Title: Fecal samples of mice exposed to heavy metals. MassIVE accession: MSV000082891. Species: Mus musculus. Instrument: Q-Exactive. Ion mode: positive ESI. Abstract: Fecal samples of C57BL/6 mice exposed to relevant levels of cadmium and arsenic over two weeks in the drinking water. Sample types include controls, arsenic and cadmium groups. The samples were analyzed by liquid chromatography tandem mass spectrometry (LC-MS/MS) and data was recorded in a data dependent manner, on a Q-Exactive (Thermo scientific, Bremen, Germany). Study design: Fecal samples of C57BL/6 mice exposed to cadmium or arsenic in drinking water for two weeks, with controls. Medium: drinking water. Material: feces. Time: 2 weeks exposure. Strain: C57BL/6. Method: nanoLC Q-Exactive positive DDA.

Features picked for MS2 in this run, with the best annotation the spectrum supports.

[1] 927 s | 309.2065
other peaks (<25%): [97.0657 [C6H9O+] 109.0655 [C7H9O+] 131.0861 [C10H11+] 133.1017 [C10H13+] 135.1174 [C10H15+] 137.0965 [C9H13O+] 147.1172 [C11H15+] 149.0967 [C10H13O+] 161.0967 [C11H13O+] 163.1123 [C11H15O+] 175.1127 [C12H15O+] 193.1232 [C12H17O2+] 245.1910 263.2019 264.1718]
main peaks (>25%): [81.0708 [C6H9+] 93.0707 [C7H9+] 95.0862 [C7H11+] 107.0862 [C8H11+] 109.1019 [C8H13+] 121.1017 [C9H13+] 123.0811 [C8H11O+] 145.1018 [C11H13+] 255.1755 [C18H23O+] 273.1860 [C18H25O2+] 291.1248 291.1958 [C18H27O3+] 309.2051 [precursor]]
What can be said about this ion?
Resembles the [M+H-H2O]+ spectrum of FA 18:2;O3 (m/z 311.2217); the precursor differs by -H2. Ion formula C18H29O4+. The link is tentative.

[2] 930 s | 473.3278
other peaks (<25%): [107.0862 [C8H11+] 133.1016 [C10H13+] 135.1173 [C10H15+] 147.1173 [C11H15+] 149.1329 [C11H17+] 217.1593 [C15H21O+] 233.1545 [C15H21O2+] 391.3022 [C28H39O+] 455.3194 [C29H43O4+]]
main peaks (>25%): [95.0863 [C7H11+] 97.0656 [C6H9O+] 109.1019 [C8H13+] 119.0862 [C9H11+] 121.1018 [C9H13+] 145.1019 [C11H13+] 149.0966 [C10H13O+] 159.1173 [C12H15+] 161.1331 [C12H17+] 173.1331 [C13H17+] 175.1487 [C13H19+] 185.1332 [C14H17+] 187.1488 [C14H19+] 191.1438 [C13H19O+] 199.1489 [C15H19+] 201.1646 [C15H21+] 397.2749 409.3118 [C28H41O2+] 437.3080 [C29H41O3+]]
What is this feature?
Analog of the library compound (C=C(C)C1CCC2(C(=O)O)CCC3(C)C(CCC4C5(C)CCC(=O)C(C)(C)C5C(O)CC43C)C12); mass difference +1.9793, +O -CH2. Formula C29H44O5, [M+H]+. The scaffold is a hypothesis.

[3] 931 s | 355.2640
other peaks (<25%): [81.0707 [C6H9+] 93.0706 [C7H9+] 95.0863 [C7H11+] 105.0705 [C8H9+] 107.0862 [C8H11+] 109.1018 [C8H13+] 119.0861 [C9H11+] 121.1018 [C9H13+] 123.0810 [C8H11O+] 125.0603 [C7H9O2+] 125.0967 [C8H13O+] 131.0860 [C10H11+] 133.1017 [C10H13+] 135.1173 [C10H15+] 145.1016 [C11H13+] 147.1173 [C11H15+] 153.0915 [C9H13O2+] 161.1330 [C12H17+] 173.1330 [C13H17+] 175.1488 [C13H19+] 199.1491 [C15H19+] 213.1645 [C16H21+] 227.1798 [C17H23+] 241.1958 [C18H25+] 337.2546 [C24H33O+]]
main peaks (>25%): [123.1174 [C9H15+] 159.1174 [C12H15+] 355.2644 [precursor]]
Which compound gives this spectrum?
Ion formula C24H35O2+; adduct and structure open. Likely class: Steroids and steroid derivatives.

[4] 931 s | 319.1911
other peaks (<25%): [55.0553 [C4H7+] 69.0708 [C5H9+] 81.0707 [C6H9+] 93.0706 [C7H9+] 95.0863 [C7H11+] 107.0864 [C8H11+] 109.1018 [C8H13+] 121.1017 [C9H13+] 125.0967 [C8H13O+] 149.0966 [C10H13O+] 151.0759 [C9H11O2+] 189.0921 [C12H13O2+] 191.1075 [C12H15O2+] 204.1107 205.0870 [C12H13O3+] 205.1232 [C13H17O2+] 219.1023 [C13H15O3+] 255.1758 [C18H23O+] 273.1861 [C18H25O2+] 273.2216 283.1706 [C19H23O2+] 301.2173 319.1912 [precursor]]
main peaks (>25%): [97.1020 [C7H13+] 165.0916 [C10H13O2+] 177.0917 [C11H13O2+] 203.1075 [C13H15O2+] 301.1810 [C19H25O3+]]
Identity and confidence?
Ion formula C19H27O4+; adduct and structure open.

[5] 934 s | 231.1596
other peaks (<25%): [67.0552 [C5H7+] 69.0708 [C5H9+] 79.0550 [C6H7+] 81.0707 [C6H9+] 83.0863 [C6H11+] 91.0550 [C7H7+] 93.0706 [C7H9+] 95.0862 [C7H11+] 97.0655 [C6H9O+] 97.1018 [C7H13+] 105.0705 [C8H9+] 107.0862 [C8H11+] 109.1018 [C8H13+] 111.0811 [C7H11O+] 115.0760 [C6H11O2+] 121.1018 [C9H13+] 125.0966 [C8H13O+] 135.1174 [C10H15+] 159.1172 [C12H15+] 185.1332 185.1542 [C11H21O2+] 195.1385 [C12H19O2+] 204.1024 213.1492 [C12H21O3+]]
main peaks (>25%): [57.0709 [C4H9+] 127.1122 [C8H15O+] 149.1329 [C11H17+] 167.1435 [C11H19O+]]
Annotation?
Likely formula C12H22O4 ([M+H]+, ion C12H23O4+).
Structure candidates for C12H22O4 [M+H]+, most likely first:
CCCCCCCC(=O)CC(O)CC(=O)O (in silico) (0.19)
something else (0.81)

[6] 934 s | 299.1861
main peaks (>25%): [81.0707 [C6H9+] 93.0706 [C7H9+] 95.0863 [C7H11+] 97.0656 [C6H9O+] 99.0811 [C6H11O+] 107.0863 [C8H11+] 109.0656 [C7H9O+] 109.1019 [C8H13+] 111.0811 [C7H11O+] 113.0605 [C6H9O2+] 119.0862 [C9H11+] 121.1017 [C9H13+] 123.0811 [C8H11O+] 123.1173 [C9H15+] 125.0965 [C8H13O+] 127.0760 [C7H11O2+] 133.1019 [C10H13+] 135.1174 [C10H15+] 137.0966 [C9H13O+] 147.1176 [C11H15+] 153.0918 [C9H13O2+] 163.1125 [C11H15O+] 221.1542 [C14H21O2+] 223.1334 [C13H19O3+] 235.1705 [C15H23O2+] 241.1438 [C13H21O4+] 245.1544 [C16H21O2+] 263.1651 [C16H23O3+]]
Identity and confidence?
Likely formula C16H26O5 ([M+H]+, ion C16H27O5+).
Structure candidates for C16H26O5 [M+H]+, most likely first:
CC1CCC2(C)C(C)C(O)OC3OC4(C)CCC1C32OO4 (0.09)
CC1CCC2C(C)C(O)OC3OC4(C)CCC1C32COO4 (0.03)
CC1CCC2C(C)C(CO)OC3OC4(C)CCC1C32OO4 (0.03)
something else (0.85)

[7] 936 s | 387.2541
other peaks (<25%): [81.0708 [C6H9+] 93.0707 [C7H9+] 95.0863 [C7H11+] 97.0656 [C6H9O+] 99.0449 [C5H7O2+] 105.0705 [C8H9+] 107.0862 [C8H11+] 109.1018 [C8H13+] 119.0860 [C9H11+] 121.1018 [C9H13+] 123.0811 [C8H11O+] 133.1017 [C10H13+] 135.1175 [C10H15+] 137.0965 [C9H13O+] 139.1125 [C9H15O+] 145.1016 [C11H13+] 147.1172 [C11H15+] 159.1173 [C12H15+] 173.0967 [C12H13O+] 175.1127 [C12H15O+] 181.1232 [C11H17O2+] 187.1124 [C13H15O+] 315.1941 333.2228 [C24H29O+] 341.2488 [C23H33O2+] 351.2333 [C24H31O2+] 387.2548 [precursor]]
main peaks (>25%): [369.2433 [C24H33O3+]]
Identity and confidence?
Ion formula C24H35O4+; adduct and structure open. Likely class: Steroids and steroid derivatives. Possibly formed in the source.

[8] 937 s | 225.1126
other peaks (<25%): [69.0709 [C5H9+] 81.0708 [C6H9+] 83.0864 [C6H11+] 93.0707 [C7H9+] 96.0897 119.0862 [C9H11+] 122.1050 123.1173 [C9H15+] 133.1017 [C10H13+] 137.0965 [C9H13O+] 147.1174 [C11H15+] 149.0240 155.0166 161.1330]
main peaks (>25%): [95.0863 [C7H11+] 107.0862 [C8H11+] 108.0896 109.1018 [C8H13+] 110.1052 121.1018 [C9H13+] 123.0446 [C7H7O2+] 149.1331 150.0273 150.1364 151.0289 179.1073 [C11H15O2+] 207.1390 225.1125 [precursor]]
What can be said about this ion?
Likely formula C12H16O4 ([M+H]+, ion C12H17O4+).

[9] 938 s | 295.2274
other peaks (<25%): [105.0706 [C8H9+] 159.1174 [C12H15+]]
main peaks (>25%): [67.0552 [C5H7+] 69.0709 [C5H9+] 71.0865 [C5H11+] 79.0551 [C6H7+] 81.0708 [C6H9+] 83.0864 [C6H11+] 93.0706 [C7H9+] 95.0863 [C7H11+] 97.0656 [C6H9O+] 97.1020 [C7H13+] 99.0811 [C6H11O+] 107.0862 [C8H11+] 109.1018 [C8H13+] 111.0812 [C7H11O+] 119.0861 [C9H11+] 121.1018 [C9H13+] 123.0811 [C8H11O+] 125.0967 [C8H13O+] 133.1017 [C10H13+] 135.1174 [C10H15+] 137.0966 [C9H13O+] 147.1174 [C11H15+] 149.1330 [C11H17+] 151.1121 [C10H15O+] 161.1330 [C12H17+] 277.2170 [C18H29O2+]]
Which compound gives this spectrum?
Ion formula C18H31O3+; adduct and structure open.

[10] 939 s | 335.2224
main peaks (>25%): [81.0707 [C6H9+] 93.0707 [C7H9+] 95.0863 [C7H11+] 105.0710 [C8H9+] 107.0863 [C8H11+] 109.0654 [C7H9O+] 109.1019 [C8H13+] 119.0862 [C9H11+] 121.1020 [C9H13+] 123.0813 [C8H11O+] 133.1017 [C10H13+] 137.0966 [C9H13O+] 145.1015 [C11H13+] 147.1174 [C11H15+] 149.0238 [C8H5O3+] 151.1127 [C10H15O+] 159.1172 [C12H15+] 161.0969 [C11H13O+] 171.1172 [C13H15+] 173.1330 [C13H17+] 177.0918 [C11H13O2+] 271.1711 [C18H23O2+] 271.2050 289.2175 [C19H29O2+] 299.2018 [C20H27O2+] 317.1749 317.2128 [C20H29O3+] 335.2233 [precursor]]
Which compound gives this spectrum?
Likely formula C20H30O4 ([M+H]+, ion C20H31O4+).

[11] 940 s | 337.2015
other peaks (<25%): [81.0707 [C6H9+] 95.0863 [C7H11+] 107.0862 [C8H11+] 109.1018 [C8H13+] 111.0810 [C7H11O+] 121.1017 [C9H13+] 123.0811 [C8H11O+] 123.1174 [C9H15+] 125.0967 [C8H13O+] 135.0809 [C9H11O+] 139.1123 [C9H15O+] 149.0966 [C10H13O+] 151.0759 [C9H11O2+] 159.1174 [C12H15+] 181.0865 [C10H13O3+] 203.1075 [C13H15O2+] 255.2117 273.1866 [C18H25O2+] 273.2225 283.1707 [C19H23O2+] 283.2066 301.2177 319.2271 337.2005 [precursor]]
main peaks (>25%): [163.0759 [C10H11O2+] 165.0915 [C10H13O2+] 301.1813 [C19H25O3+] 319.1919 [C19H27O4+]]
Identity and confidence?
Ion formula C19H29O5+; adduct and structure open.

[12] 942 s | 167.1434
other peaks (<25%): [67.0553 [C5H7+] 69.0708 [C5H9+] 79.0551 [C6H7+] 81.0708 [C6H9+] 83.0865 [C6H11+] 84.9606 95.0861 [C7H11+] 97.0656 [C6H9O+] 105.0707 [C8H9+] 109.0655 [C7H9O+] 109.1019 [C8H13+] 111.0446 111.0812 [C7H11O+] 121.0655 125.0606 125.0967 [C8H13O+] 131.0863 149.0455 149.1329 [C11H17+]]
main peaks (>25%): [93.0707 [C7H9+] 107.0499 107.0862 [C8H11+] 121.1018 [C9H13+] 123.1174 [C9H15+] 149.0240 149.0603 149.0968 167.1437 [precursor]]
Which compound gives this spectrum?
Ion formula C11H19O+; adduct and structure open.
